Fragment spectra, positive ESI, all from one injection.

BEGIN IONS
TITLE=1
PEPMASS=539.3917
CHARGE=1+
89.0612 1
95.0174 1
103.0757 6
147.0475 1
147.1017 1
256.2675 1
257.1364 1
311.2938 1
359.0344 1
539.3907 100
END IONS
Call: Ion C29H56NaO7+, likely [M+Na]+ of C29H56O7; structure open. Class: Fatty Acyls. Another ion of the same compound would help confirm this. Eluted at 536 s.
Peaks:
- m/z 103.0757 C5H11O2+
- m/z 147.1017 C7H15O3+
- m/z 257.1364 C11H22NaO5+
- m/z 311.2938 C20H39O2+
- m/z 539.3907 C29H56NaO7+ (precursor)

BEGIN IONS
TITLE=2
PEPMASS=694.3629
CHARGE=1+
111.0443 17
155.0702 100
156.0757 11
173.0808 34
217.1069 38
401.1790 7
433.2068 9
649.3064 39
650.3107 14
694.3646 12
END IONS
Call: Formula only (level 4): C38H44FN9O3, [M+H]+. Eluted at 306 s.
Peaks:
- m/z 111.0443 C6H7O2+
- m/z 217.1069 C9H11N7+•
- m/z 649.3064 C36H38FN8O3+ (C2H7N lost)
- m/z 694.3646 C38H45FN9O3+ (precursor)

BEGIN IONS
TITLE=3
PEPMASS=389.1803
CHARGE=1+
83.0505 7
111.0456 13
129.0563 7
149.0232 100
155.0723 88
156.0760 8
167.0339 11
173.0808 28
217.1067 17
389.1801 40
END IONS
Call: Ion formula C18H29O9+; adduct and structure open. Another ion of the same compound would help confirm this. Eluted at 74 s.
Peaks:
- m/z 149.0232 C8H5O3+
- m/z 167.0339 C8H7O4+
- m/z 173.0808 C8H13O4+
- m/z 217.1067 C10H17O5+ (C8H12O4 lost)
- m/z 389.1801 C18H29O9+ (precursor)

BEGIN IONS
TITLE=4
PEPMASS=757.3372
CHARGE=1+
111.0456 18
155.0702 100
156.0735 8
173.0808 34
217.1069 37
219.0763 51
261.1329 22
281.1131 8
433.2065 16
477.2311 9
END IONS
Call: C38H43F2N10O5+ fits the precursor and fragments; [M+H]+ of C38H42F2N10O5. Structure not assigned. Eluted at 292 s.
Peaks:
- m/z 111.0456 C3H8FO3+
- m/z 173.0808 C8H13O4+

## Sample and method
Organism or sample type: Homo sapiens
MS platform: Q Exactive
Preparation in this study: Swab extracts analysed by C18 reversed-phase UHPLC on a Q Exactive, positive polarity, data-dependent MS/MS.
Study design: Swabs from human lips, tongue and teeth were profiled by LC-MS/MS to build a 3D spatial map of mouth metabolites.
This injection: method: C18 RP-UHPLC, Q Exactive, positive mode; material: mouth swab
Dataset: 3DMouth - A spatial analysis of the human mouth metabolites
